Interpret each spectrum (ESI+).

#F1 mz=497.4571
55.055	6.8 [C4H7+]
57.071	78.7 [C4H9+]
59.061	2.0
71.086	100.0 [C5H11+]
83.050	10.2 [C5H7O+]
85.102	64.8 [C6H13+]
88.113	2.4
91.933	3.0
97.102	2.3
99.118	9.7 [C7H15+]
101.060	39.5 [C5H9O2+]
111.045	37.9 [C6H7O2+]
113.133	5.1 [C8H17+]
129.055	53.1 [C6H9O3+]
147.065	39.4 [C6H11O4+]
169.195	2.3
297.242	15.6 [C18H33O3+]
311.258	13.9 [C19H35O3+]
315.253	5.7 [C18H35O4+]
329.269	5.5 [C19H37O4+]
497.459	4.6 [precursor]
-> Composition C31H61O4+; not identified further. Likely class: Fatty Acyls. Retention time: 1046 s.

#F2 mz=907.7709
63.041	4.6
67.055	9.8 [C5H7+]
69.071	12.3 [C5H9+]
71.086	7.9 [C5H11+]
74.097	7.2
80.088	4.7
81.071	13.3 [C6H9+]
83.086	11.3 [C6H11+]
87.092	5.2
91.933	11.4
95.086	25.0 [C7H11+]
97.102	8.8 [C7H13+]
109.102	6.9 [C8H13+]
135.117	5.6 [C10H15+]
346.663	6.4
350.877	6.2
577.520	6.2
605.547	11.3 [C37H74NaO4+]
606.550	22.1
607.565	19.8
907.769	100.0 [precursor]
-> Best ion formula, uncertain: C57H104NaO6+. Retention time: 1050 s.

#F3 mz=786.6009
60.082	3.4
86.097	16.7 [C5H12N+]
91.934	2.7
125.000	10.0 [C2H6O4P+]
184.074	100.0 [C5H15NO4P+]
185.078	3.1
786.598	5.5 [precursor]
-> [M+H]+ of PC 36:2, C44H84NO8P (rule-based lipid annotation). Sum composition; the individual chains are not resolved. Retention time: 1054 s.

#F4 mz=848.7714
59.061	11.0
67.055	45.3 [C5H7+]
69.071	33.3 [C5H9+]
71.086	26.6 [C5H11+]
79.055	18.0 [C6H7+]
81.071	60.7 [C6H9+]
83.086	26.7 [C6H11+]
85.102	21.9 [C6H13+]
91.928	6.2
91.934	7.2
93.070	14.6 [C7H9+]
95.086	76.4 [C7H11+]
97.102	20.4 [C7H13+]
107.086	5.7 [C8H11+]
109.102	37.1 [C8H13+]
111.118	6.4 [C8H15+]
121.102	17.4 [C9H13+]
123.117	7.4 [C9H15+]
135.117	12.1 [C10H15+]
137.133	5.8 [C10H17+]
549.488	51.4 [C35H65O4+]
550.492	15.6
551.506	57.3 [C35H67O4+]
552.509	15.2
575.505	100.0 [C37H67O4+]
576.510	25.3
577.519	29.0 [C37H69O4+]
603.537	14.0 [C39H71O4+]
-> triacylglycerol; TG 50:2; C53H98O6; [M+NH4]+. Only the total of carbons and double bonds is known. Retention time: 1049 s.

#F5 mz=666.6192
57.071	2.8
67.055	3.9
69.071	6.9 [C5H9+]
71.087	3.0
81.071	15.8 [C6H9+]
83.086	8.4 [C6H11+]
91.930	16.2
93.071	3.0
95.086	18.1 [C7H11+]
97.102	3.1
105.071	3.7
107.086	8.4 [C8H11+]
109.102	16.4 [C8H13+]
119.086	3.4
121.101	4.3 [C9H13+]
123.117	3.5
133.102	3.6
135.117	16.2 [C10H15+]
147.117	26.2 [C11H15+]
149.133	6.8 [C11H17+]
161.132	18.2 [C12H17+]
175.148	11.2 [C13H19+]
215.180	3.4
233.226	2.4
243.211	7.6 [C18H27+]
257.228	2.4
369.352	100.0 [C27H45+]
370.356	12.9
-> [M+NH4]+ of CE 18:2, C45H76O2 (rule-based lipid annotation). Double-bond position and branching are not determined. Retention time: 1058 s.

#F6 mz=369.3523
67.055	9.6 [C5H7+]
69.071	10.7 [C5H9+]
81.071	37.7 [C6H9+]
83.086	14.7 [C6H11+]
91.933	8.0
93.071	9.8 [C7H9+]
95.086	35.8 [C7H11+]
97.102	11.9 [C7H13+]
105.071	7.3 [C8H9+]
107.086	15.1 [C8H11+]
109.102	26.0 [C8H13+]
111.117	9.2 [C8H15+]
119.086	9.8 [C9H11+]
121.102	12.9 [C9H13+]
123.117	12.7 [C9H15+]
133.102	10.7 [C10H13+]
135.117	28.9 [C10H15+]
147.117	32.4 [C11H15+]
149.133	18.5 [C11H17+]
161.133	36.3 [C12H17+]
163.148	7.6 [C12H19+]
175.148	16.7 [C13H19+]
189.164	9.7 [C14H21+]
203.179	6.5 [C15H23+]
215.179	8.0 [C16H23+]
243.212	6.8 [C18H27+]
259.242	6.1 [C19H31+]
369.352	100.0 [precursor]
-> Composition C27H45+; not identified further. May be an in-source fragment. Retention time: 1045 s.

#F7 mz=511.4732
55.055	6.1 [C4H7+]
57.071	71.9 [C4H9+]
59.061	4.7
71.086	100.0 [C5H11+]
72.090	2.2
83.050	5.5 [C5H7O+]
85.102	67.0 [C6H13+]
97.102	4.4 [C7H13+]
99.117	9.1 [C7H15+]
101.060	38.3 [C5H9O2+]
111.045	31.9 [C6H7O2+]
113.133	6.8 [C8H17+]
127.149	4.2 [C9H19+]
129.055	42.8 [C6H9O3+]
147.065	32.4 [C6H11O4+]
311.258	26.0 [C19H35O3+]
312.262	2.5
329.270	4.8 [C19H37O4+]
469.331	5.9
470.332	5.5
511.475	2.0 [precursor]
-> Composition C32H63O4+; not identified further. Likely class: Fatty Acyls. Retention time: 1050 s.

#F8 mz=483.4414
55.055	5.3 [C4H7+]
57.071	96.8 [C4H9+]
59.050	3.7
59.061	17.0
71.086	100.0 [C5H11+]
80.949	6.0
83.050	8.3 [C5H7O+]
85.102	79.7 [C6H13+]
88.113	6.7
91.931	4.6
96.982	3.5
99.118	8.6 [C7H15+]
101.060	67.8 [C5H9O2+]
111.045	46.2 [C6H7O2+]
113.134	3.6
129.055	49.6 [C6H9O3+]
147.065	52.8 [C6H11O4+]
158.964	3.3
226.032	3.7
276.888	3.2
297.242	33.5 [C18H33O3+]
335.739	3.7
437.040	3.8
-> Likely formula C30H58O4 ([M+H]+, ion C30H59O4+). Likely class: Fatty Acyls. Retention time: 1047 s.
Possible structures for C30H58O4 [M+H]+ (probability): bis(10-methylundecyl) hexanedioate, CC(C)CCCCCCCCCOC(=O)CCCCC(=O)OCCCCCCCCCC(C)C, p=0.24 | didodecyl hexanedioate, CCCCCCCCCCCCOC(=O)CCCCC(=O)OCCCCCCCCCCCC, p=0.09 | bis(2-ethyldecyl) hexanedioate, CCCCCCCCC(CC)COC(=O)CCCCC(=O)OCC(CC)CCCCCCCC, p=0.05 | bis(2-butyloctyl) hexanedioate, CCCCCCC(CCCC)COC(=O)CCCCC(=O)OCC(CCCC)CCCCCC, p=0.04 | none of these, p=0.58

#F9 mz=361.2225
57.071	3.2 [C4H9+ (*CCCC)]
59.061	2.1
68.998	3.7 [C3HO2+]
80.949	2.6
91.928	2.4
111.008	3.2 [C5H3O3+]
129.019	100.0 [C5H5O4+]
130.022	3.2
139.003	6.4
157.013	7.1 [C6H5O5+]
163.075	2.2
185.081	45.8 [C9H13O4+]
186.084	3.1
259.154	8.3
301.141	19.1
302.146	2.1
-> Neutral formula C18H32O7 ([M+H]+); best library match Tributyl citrate, SMILES CCCCOC(=O)CC(O)(CC(=O)OCCCC)C(=O)OCCCC. Belongs to Organic acids and derivatives / Carboxylic acids and derivatives. Retention time: 1051 s.

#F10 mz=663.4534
57.071	17.6
59.050	4.9
59.061	8.1
91.930	9.8
327.079	53.5 [C18H16O4P+]
369.353	5.3
383.140	47.9 [C22H24O4P+]
439.204	62.7 [C26H32O4P+]
440.201	3.8
495.266	100.0 [C30H40O4P+]
496.270	17.6
551.330	35.7 [C34H48O4P+]
552.337	5.2
607.391	57.4 [C38H56O4P+]
608.397	14.5
663.451	40.1 [precursor]
-> C42H63O4P, seen as [M+H]+. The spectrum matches Tris(2,4-di-tert-butylphenyl)phosphate, CC(C)(C)c1ccc(OP(=O)(Oc2ccc(C(C)(C)C)cc2C(C)(C)C)Oc2ccc(C(C)(C)C)cc2C(C)(C)C)c(C(C)(C)C)c1 (MSI level 2). Stereochemistry is not determined. Belongs to Organic acids and derivatives > Organic phosphoric acids and derivatives. Retention time: 1042 s.

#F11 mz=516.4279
55.055	2.7
57.071	70.4 [C4H9+]
59.061	20.3
61.944	2.7
67.055	4.7 [C5H7+]
71.086	43.8 [C5H11+]
81.071	4.0
85.102	28.7 [C6H13+]
88.113	7.0
91.931	19.4
95.086	6.7 [C7H11+]
101.061	4.2 [C5H9O2+]
102.128	6.8
109.102	13.7 [C8H13+]
111.045	7.3 [C6H7O2+]
127.112	34.1 [C8H15O+]
129.055	4.8 [C6H9O3+]
155.144	5.7 [C10H19O+]
196.199	3.3
251.094	3.5
277.311	3.0
327.253	50.0 [C19H35O4+]
328.256	3.7
355.284	100.0 [C21H39O4+]
356.289	11.8
375.285	3.6
432.655	3.5
498.460	5.9
-> Likely formula C29H54O6 ([M+NH4]+, ion C29H58NO6+). Likely class: Glycerolipids. Retention time: 1049 s.

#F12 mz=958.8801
67.055	14.8 [C5H7+]
69.071	4.5 [C5H9+]
71.086	3.2
79.055	4.0 [C6H7+]
81.071	21.5 [C6H9+]
83.086	5.6 [C6H11+]
85.102	15.5 [C6H13+]
88.113	9.6
91.929	14.7
91.935	6.2
93.071	9.8 [C7H9+]
95.086	16.7 [C7H11+]
97.102	4.3 [C7H13+]
102.128	100.0
103.132	2.8
109.056	2.8
109.102	10.8 [C8H13+]
121.102	2.8
135.118	2.6
397.369	3.3
585.498	3.0
601.518	26.3 [C39H69O4+]
602.520	3.1
639.959	2.9
659.603	16.7 [C43H79O4+]
661.614	19.9 [C43H81O4+]
663.635	3.6
685.599	2.9
-> Composition C61H116NO6+; not identified further. Likely class: Glycerolipids. Retention time: 1048 s.

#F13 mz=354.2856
59.050	22.1 [C3H7O+]
87.045	10.6 [C4H7O2+]
89.060	2.6
101.097	3.2
103.076	100.0 [C5H11O2+]
104.079	2.2
119.071	3.3
163.133	2.8
175.133	6.5 [C9H19O3+]
354.285	2.8 [precursor]
-> Likely formula C17H36O6 ([M+NH4]+, ion C17H40NO6+). Likely class: Organooxygen compounds. Retention time: 1051 s.
Possible structures for C17H36O6 [M+NH4]+ (probability): CCCCOCCOCCOCOCCOCCOCCCC, p=0.42 | none of these, p=0.58

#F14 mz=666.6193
57.071	3.8
69.071	3.8
71.086	4.7 [C5H11+]
81.071	12.7 [C6H9+]
83.086	9.8 [C6H11+]
91.935	4.3
93.071	5.0 [C7H9+]
95.086	16.6 [C7H11+]
97.102	4.5 [C7H13+]
105.070	4.2 [C8H9+]
107.086	7.0 [C8H11+]
109.102	15.0 [C8H13+]
111.117	5.2 [C8H15+]
119.086	4.6 [C9H11+]
121.102	8.9 [C9H13+]
123.117	7.3 [C9H15+]
133.102	6.9 [C10H13+]
135.117	15.8 [C10H15+]
147.117	26.2 [C11H15+]
149.133	9.0 [C11H17+]
161.133	23.0 [C12H17+]
175.149	10.0 [C13H19+]
203.180	4.4 [C15H23+]
215.179	5.3 [C16H23+]
243.210	5.8 [C18H27+]
259.242	5.2 [C19H31+]
369.352	100.0 [C27H45+]
370.355	14.2
-> Fragments are those of a cholesteryl ester. Mass fits CE 18:2, C45H76O2, as [M+NH4]+. Retention time: 1047 s.

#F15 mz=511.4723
55.055	4.2 [C4H7+]
57.071	71.0 [C4H9+]
59.061	2.4
71.086	100.0 [C5H11+]
83.050	5.4 [C5H7O+]
85.102	64.1 [C6H13+]
91.932	8.1
97.102	2.4
99.117	9.3 [C7H15+]
101.060	40.7 [C5H9O2+]
111.044	31.6 [C6H7O2+]
113.133	8.0 [C8H17+]
127.149	5.1 [C9H19+]
129.055	43.7 [C6H9O3+]
147.065	39.8 [C6H11O4+]
311.258	29.3 [C19H35O3+]
329.268	8.3 [C19H37O4+]
-> Composition C32H63O4+; not identified further. Likely class: Fatty Acyls. Retention time: 1040 s.

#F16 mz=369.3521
57.071	6.9 [C4H9+]
59.061	11.7
67.055	12.9 [C5H7+]
69.071	14.3 [C5H9+]
71.086	6.8 [C5H11+]
81.071	35.4 [C6H9+]
83.086	15.3 [C6H11+]
88.113	7.4
93.071	11.7 [C7H9+]
95.086	33.9 [C7H11+]
97.102	10.3 [C7H13+]
105.071	10.4 [C8H9+]
107.086	13.9 [C8H11+]
109.102	33.1 [C8H13+]
119.086	11.5 [C9H11+]
121.102	14.0 [C9H13+]
123.117	10.8 [C9H15+]
133.101	11.1 [C10H13+]
135.117	29.3 [C10H15+]
147.117	33.5 [C11H15+]
149.133	16.7 [C11H17+]
161.133	41.4 [C12H17+]
163.148	6.7 [C12H19+]
175.148	13.2 [C13H19+]
189.164	9.1 [C14H21+]
201.164	6.3 [C15H21+]
215.180	10.6 [C16H23+]
369.352	100.0 [precursor]
-> Composition C27H45+; not identified further. Likely class: Steroids and steroid derivatives. May be an in-source fragment. Retention time: 1054 s.

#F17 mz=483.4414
55.055	4.2 [C4H7+]
57.071	84.9 [C4H9+]
59.061	15.8
71.086	100.0 [C5H11+]
80.949	5.0
83.050	6.4 [C5H7O+]
85.102	90.6 [C6H13+]
88.113	4.8
91.930	31.6
99.117	15.7 [C7H15+]
101.060	59.4 [C5H9O2+]
111.045	45.5 [C6H7O2+]
113.133	4.9 [C8H17+]
129.055	61.0 [C6H9O3+]
147.065	63.4 [C6H11O4+]
255.007	4.5
263.012	3.8
297.242	29.3 [C18H33O3+]
315.253	4.1 [C18H35O4+]
-> Likely formula C30H58O4 ([M+H]+, ion C30H59O4+). Retention time: 1057 s.
Possible structures for C30H58O4 [M+H]+ (probability): bis(10-methylundecyl) hexanedioate, CC(C)CCCCCCCCCOC(=O)CCCCC(=O)OCCCCCCCCCC(C)C, p=0.24 | didodecyl hexanedioate, CCCCCCCCCCCCOC(=O)CCCCC(=O)OCCCCCCCCCCCC, p=0.09 | bis(2-ethyldecyl) hexanedioate, CCCCCCCCC(CC)COC(=O)CCCCC(=O)OCC(CC)CCCCCCCC, p=0.05 | bis(2-butyloctyl) hexanedioate, CCCCCCC(CCCC)COC(=O)CCCCC(=O)OCC(CCCC)CCCCCC, p=0.04 | none of these, p=0.58

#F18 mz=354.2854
59.050	22.2 [C3H7O+]
87.045	11.2 [C4H7O2+]
89.060	2.8
101.097	3.2
103.076	100.0 [C5H11O2+]
104.079	2.4
119.071	3.5
163.133	3.2
175.133	7.0 [C9H19O3+]
354.285	2.8 [precursor]
-> Likely formula C17H36O6 ([M+NH4]+, ion C17H40NO6+). Likely class: Organooxygen compounds. Retention time: 1041 s.
Possible structures for C17H36O6 [M+NH4]+ (probability): CCCCOCCOCCOCOCCOCCOCCCC, p=0.42 | none of these, p=0.58

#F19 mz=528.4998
55.055	3.8
57.071	80.0 [C4H9+]
59.061	13.9
69.071	3.0
71.086	100.0 [C5H11+]
80.948	4.1
83.050	4.4 [C5H7O+]
85.102	70.2 [C6H13+]
88.113	18.0
91.932	8.5
99.117	12.0 [C7H15+]
101.060	49.1 [C5H9O2+]
102.128	3.3
111.045	28.5 [C6H7O2+]
113.133	10.9 [C8H17+]
127.149	3.5
129.055	56.6 [C6H9O3+]
147.065	46.2 [C6H11O4+]
147.893	2.4
166.106	2.2
302.247	2.3
311.258	50.0
329.270	21.6 [C19H37O4+]
469.328	10.2
511.472	33.0 [C32H63O4+]
512.477	3.7
515.225	2.2
-> Likely formula C32H62O4 ([M+NH4]+, ion C32H66NO4+). Retention time: 1049 s.
Possible structures for C32H62O4 [M+NH4]+ (probability): bis(11-methyldodecyl) hexanedioate, CC(C)CCCCCCCCCCOC(=O)CCCCC(=O)OCCCCCCCCCCC(C)C, p=0.23 | ditridecyl hexanedioate, CCCCCCCCCCCCCOC(=O)CCCCC(=O)OCCCCCCCCCCCCC, p=0.06 | bis(3-butylnonyl) hexanedioate, CCCCCCC(CCCC)CCOC(=O)CCCCC(=O)OCCC(CCCC)CCCCCC, p=0.05 | none of these, p=0.66

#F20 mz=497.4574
55.055	5.7 [C4H7+]
57.071	74.4 [C4H9+]
71.086	100.0 [C5H11+]
73.029	2.1
83.050	6.6 [C5H7O+]
83.086	2.3
85.102	64.9 [C6H13+]
87.045	4.1 [C4H7O2+]
91.932	5.1
99.117	11.9 [C7H15+]
101.060	41.0 [C5H9O2+]
111.045	33.9 [C6H7O2+]
113.133	6.4 [C8H17+]
129.055	44.7 [C6H9O3+]
147.065	34.8 [C6H11O4+]
297.243	17.5 [C18H33O3+]
311.258	13.1 [C19H35O3+]
315.254	5.2 [C18H35O4+]
329.269	5.2 [C19H37O4+]
497.458	3.7 [precursor]
-> Composition C31H61O4+; not identified further. Retention time: 1056 s.

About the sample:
Source: Homo sapiens
Instrument: Q-Exactive
Preparation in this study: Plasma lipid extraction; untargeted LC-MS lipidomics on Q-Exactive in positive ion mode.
Clinical group: early-stage lung cancer
Material: plasma
Method: positive mode LC-MS, Q-Exactive
Title: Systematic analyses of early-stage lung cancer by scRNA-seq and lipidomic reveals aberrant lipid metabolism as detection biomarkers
